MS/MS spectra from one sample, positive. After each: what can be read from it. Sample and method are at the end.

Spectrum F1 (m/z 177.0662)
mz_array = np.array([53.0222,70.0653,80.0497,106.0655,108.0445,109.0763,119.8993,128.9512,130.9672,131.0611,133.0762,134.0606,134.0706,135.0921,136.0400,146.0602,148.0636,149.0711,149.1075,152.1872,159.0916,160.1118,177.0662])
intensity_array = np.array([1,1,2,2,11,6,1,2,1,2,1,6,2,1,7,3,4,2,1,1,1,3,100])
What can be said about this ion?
Composition C9H9N2O2+; not identified further. Eluted at 1.2 min.
Assigned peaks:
- 177.0662 = precursor
- 149.0711 = C8H9N2O+
- 148.0636 = C8H8N2O+•
- 136.0400 = C7H6NO2+
- 134.0606 = C8H8NO+
- 133.0762 = C8H9N2+
- 131.0611 = C8H7N2+
- 108.0445 = C6H6NO+
- 106.0655 = C7H8N+
- 80.0497 = C5H6N+

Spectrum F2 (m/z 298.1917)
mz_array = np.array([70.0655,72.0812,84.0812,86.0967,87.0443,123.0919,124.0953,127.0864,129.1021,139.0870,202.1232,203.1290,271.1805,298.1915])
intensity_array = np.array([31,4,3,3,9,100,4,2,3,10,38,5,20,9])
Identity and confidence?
Best ion formula, uncertain: C18H24N3O+. Eluted at 2.4 min.
Assigned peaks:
- 298.1915 = precursor
- 271.1805 = C17H23N2O+
- 202.1232 = C13H16NO+
- 139.0870 = C7H11N2O+
- 70.0655 = C4H8N+

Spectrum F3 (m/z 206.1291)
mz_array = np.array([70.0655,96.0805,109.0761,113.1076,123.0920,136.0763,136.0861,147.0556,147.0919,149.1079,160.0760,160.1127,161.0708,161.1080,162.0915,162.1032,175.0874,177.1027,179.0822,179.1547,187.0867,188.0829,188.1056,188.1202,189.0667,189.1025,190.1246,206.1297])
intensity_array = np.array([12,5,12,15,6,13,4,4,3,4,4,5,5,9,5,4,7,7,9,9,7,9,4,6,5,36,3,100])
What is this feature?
Best ion formula, uncertain: C11H16N3O+. Eluted at 0.7 min.
Assigned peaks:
- 206.1297 = precursor
- 189.1025 = C11H13N2O+
- 177.1027 = C10H13N2O+
- 175.0874 = C10H11N2O+
- 162.1032 = C9H12N3+
- 162.0915 = C10H12NO+
- 161.1080 = C10H13N2+
- 161.0708 = C9H9N2O+
- 160.0760 = C10H10NO+
- 149.1079 = C9H13N2+
- 147.0919 = C9H11N2+
- 147.0556 = C8H7N2O+
- 136.0763 = C8H10NO+
- 113.1076 = C6H13N2+
- 109.0761 = C6H9N2+
- 96.0805 = C6H10N+
- 70.0655 = C4H8N+

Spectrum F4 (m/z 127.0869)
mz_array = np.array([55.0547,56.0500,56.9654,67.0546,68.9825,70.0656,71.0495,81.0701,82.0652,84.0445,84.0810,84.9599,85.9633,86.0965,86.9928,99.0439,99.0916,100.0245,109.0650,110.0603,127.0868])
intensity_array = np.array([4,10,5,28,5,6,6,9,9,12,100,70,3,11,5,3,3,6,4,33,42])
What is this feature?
Composition C6H11N2O+; not identified further. Eluted at 1.0 min.
Assigned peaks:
- 127.0868 = precursor
- 110.0603 = C6H8NO+
- 84.0810 = C5H10N+
- 84.0445 = C4H6NO+
- 82.0652 = C5H8N+
- 71.0495 = C4H7O+
- 70.0656 = C4H8N+
- 67.0546 = C5H7+
- 56.0500 = C3H6N+

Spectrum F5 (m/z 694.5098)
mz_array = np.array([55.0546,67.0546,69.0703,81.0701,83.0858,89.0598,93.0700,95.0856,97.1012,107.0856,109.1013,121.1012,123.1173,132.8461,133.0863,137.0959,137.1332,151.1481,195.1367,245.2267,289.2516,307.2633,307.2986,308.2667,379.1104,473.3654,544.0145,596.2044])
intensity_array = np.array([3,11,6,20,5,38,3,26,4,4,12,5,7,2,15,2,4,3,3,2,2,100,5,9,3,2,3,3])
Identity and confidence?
Likely formula C36H68O11 ([M+NH4]+, ion C36H72NO11+). Class: Fatty Acyls. Eluted at 7.1 min.
Chance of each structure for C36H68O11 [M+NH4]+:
- CCCCCC=CCC=CCCCCCCCC(=O)OCCOCCOCCOCCOCCOCCOCCOCCOCCO (in silico) 22%
- something else 78%
Assigned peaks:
- 307.2633 = C20H35O2+
- 133.0863 = C6H13O3+
- 123.1173 = C9H15+
- 121.1012 = C9H13+
- 109.1013 = C8H13+
- 97.1012 = C7H13+
- 95.0856 = C7H11+
- 89.0598 = C4H9O2+
- 83.0858 = C6H11+
- 81.0701 = C6H9+
- 69.0703 = C5H9+
- 67.0546 = C5H7+

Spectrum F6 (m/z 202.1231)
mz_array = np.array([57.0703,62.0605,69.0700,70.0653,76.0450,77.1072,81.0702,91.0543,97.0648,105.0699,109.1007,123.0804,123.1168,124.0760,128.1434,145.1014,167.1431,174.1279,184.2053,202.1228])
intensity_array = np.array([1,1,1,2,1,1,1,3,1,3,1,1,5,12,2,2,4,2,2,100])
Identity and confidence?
Composition C13H16NO+; not identified further. Eluted at 3.9 min.
Assigned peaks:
- 202.1228 = precursor
- 174.1279 = C12H16N+
- 145.1014 = C11H13+
- 124.0760 = C7H10NO+
- 109.1007 = C8H13+
- 105.0699 = C8H9+
- 97.0648 = C6H9O+
- 91.0543 = C7H7+
- 81.0702 = C6H9+
- 70.0653 = C4H8N+
- 69.0700 = C5H9+
- 62.0605 = C2H8NO+
- 57.0703 = C4H9+

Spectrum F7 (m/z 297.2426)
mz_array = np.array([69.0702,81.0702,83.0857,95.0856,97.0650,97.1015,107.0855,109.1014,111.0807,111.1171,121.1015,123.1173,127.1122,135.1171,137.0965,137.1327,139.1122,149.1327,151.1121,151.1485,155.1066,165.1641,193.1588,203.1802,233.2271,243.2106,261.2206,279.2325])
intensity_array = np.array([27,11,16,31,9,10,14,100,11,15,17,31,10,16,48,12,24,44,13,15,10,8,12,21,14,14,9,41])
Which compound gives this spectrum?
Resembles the [M+H]+ spectrum of FA 16:1 (m/z 255.2319); the precursor differs by +C2H2O. (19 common, 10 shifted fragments) Ion C18H33O3+, neutral C18H32O3. The scaffold is a hypothesis. Eluted at 5.7 min.
Assigned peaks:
- 279.2325 = C18H31O2+
- 193.1588 = C13H21O+
- 165.1641 = C12H21+
- 155.1066 = C9H15O2+
- 151.1485 = C11H19+
- 151.1121 = C10H15O+
- 149.1327 = C11H17+
- 139.1122 = C9H15O+
- 137.1327 = C10H17+
- 137.0965 = C9H13O+
- 135.1171 = C10H15+
- 127.1122 = C8H15O+
- 123.1173 = C9H15+
- 121.1015 = C9H13+
- 111.1171 = C8H15+
- 111.0807 = C7H11O+
- 109.1014 = C8H13+
- 107.0855 = C8H11+
- 97.1015 = C7H13+
- 97.0650 = C6H9O+
- 95.0856 = C7H11+
- 83.0857 = C6H11+
- 81.0702 = C6H9+
- 69.0702 = C5H9+

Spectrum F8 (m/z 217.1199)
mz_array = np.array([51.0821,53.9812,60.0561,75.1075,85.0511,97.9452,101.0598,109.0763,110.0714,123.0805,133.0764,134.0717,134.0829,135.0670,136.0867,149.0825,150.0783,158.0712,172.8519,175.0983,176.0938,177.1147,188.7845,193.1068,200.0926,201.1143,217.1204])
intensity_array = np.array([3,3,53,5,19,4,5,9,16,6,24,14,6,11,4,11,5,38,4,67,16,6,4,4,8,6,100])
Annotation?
Likely formula C10H12N6 ([M+H]+, ion C10H13N6+). Eluted at 10.0 min.
Assigned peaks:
- 217.1204 = precursor
- 200.0926 = C10H10N5+
- 176.0938 = C8H10N5+
- 175.0983 = C9H11N4+
- 158.0712 = C9H8N3+
- 150.0783 = C6H8N5+
- 149.0825 = C7H9N4+
- 136.0867 = C7H10N3+
- 135.0670 = C6H7N4+
- 134.0717 = C7H8N3+
- 133.0764 = C8H9N2+
- 110.0714 = C5H8N3+
- 109.0763 = C6H9N2+

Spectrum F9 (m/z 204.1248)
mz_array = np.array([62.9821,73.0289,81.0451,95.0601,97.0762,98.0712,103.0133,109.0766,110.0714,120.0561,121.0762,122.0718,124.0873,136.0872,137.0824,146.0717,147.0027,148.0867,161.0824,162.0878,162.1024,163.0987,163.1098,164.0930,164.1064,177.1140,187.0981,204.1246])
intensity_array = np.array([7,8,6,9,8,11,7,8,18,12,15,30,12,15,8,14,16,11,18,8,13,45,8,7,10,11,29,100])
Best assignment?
Composition C10H14N5+; not identified further. Eluted at 10.9 min.
Assigned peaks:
- 204.1246 = precursor
- 187.0981 = C10H11N4+
- 164.1064 = C8H12N4+•
- 164.0930 = C7H10N5+
- 163.1098 = C9H13N3+•
- 163.0987 = C8H11N4+
- 162.1024 = C9H12N3+
- 161.0824 = C8H9N4+
- 148.0867 = C8H10N3+
- 146.0717 = C8H8N3+
- 137.0824 = C6H9N4+
- 136.0872 = C7H10N3+
- 124.0873 = C6H10N3+
- 122.0718 = C6H8N3+
- 121.0762 = C7H9N2+
- 120.0561 = C6H6N3+
- 110.0714 = C5H8N3+
- 109.0766 = C6H9N2+
- 98.0712 = C4H8N3+
- 97.0762 = C5H9N2+
- 95.0601 = C5H7N2+
- 81.0451 = C4H5N2+

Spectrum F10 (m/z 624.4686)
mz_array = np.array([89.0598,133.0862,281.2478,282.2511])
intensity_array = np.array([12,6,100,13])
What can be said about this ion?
Likely formula C32H62O10 ([M+NH4]+, ion C32H66NO10+). Class: Fatty Acyls. Eluted at 6.9 min.
Chance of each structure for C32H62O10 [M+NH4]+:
- CCCCCCC=CCCCCCCCC(=O)OCCOCCOCCOCCOCCOCCOCCOCCO (in silico) 18%
- something else 82%
Assigned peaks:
- 281.2478 = C18H33O2+
- 133.0862 = C6H13O3+
- 89.0598 = C4H9O2+

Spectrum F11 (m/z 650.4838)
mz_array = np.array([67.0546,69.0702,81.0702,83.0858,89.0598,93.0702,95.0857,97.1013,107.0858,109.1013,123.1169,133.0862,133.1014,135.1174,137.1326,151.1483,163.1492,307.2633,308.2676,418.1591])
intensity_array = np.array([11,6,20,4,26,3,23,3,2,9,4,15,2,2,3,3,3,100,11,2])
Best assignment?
Likely formula C34H64O10 ([M+NH4]+, ion C34H68NO10+). Class: Fatty Acyls. Eluted at 7.1 min.
Chance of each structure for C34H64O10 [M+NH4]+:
- CCCCCC=CCC=CCCCCCCCC(=O)OCCOCCOCCOCCOCCOCCOCCOCCO (in silico) 19%
- something else 81%
Assigned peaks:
- 307.2633 = C20H35O2+
- 123.1169 = C9H15+
- 109.1013 = C8H13+
- 95.0857 = C7H11+
- 81.0702 = C6H9+
- 69.0702 = C5H9+
- 67.0546 = C5H7+

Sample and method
Organism: Homo sapiens
Acquired on: Q Exactive
Preparation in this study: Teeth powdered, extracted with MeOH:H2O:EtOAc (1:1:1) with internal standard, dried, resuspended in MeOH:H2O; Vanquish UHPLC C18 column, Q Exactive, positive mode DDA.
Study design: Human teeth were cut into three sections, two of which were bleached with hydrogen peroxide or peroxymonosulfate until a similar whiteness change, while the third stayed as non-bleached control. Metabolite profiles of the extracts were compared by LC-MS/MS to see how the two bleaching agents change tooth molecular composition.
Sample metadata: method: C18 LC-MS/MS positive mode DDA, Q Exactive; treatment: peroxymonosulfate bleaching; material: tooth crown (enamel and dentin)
Study: phase 3 300 human teeth samples
MassIVE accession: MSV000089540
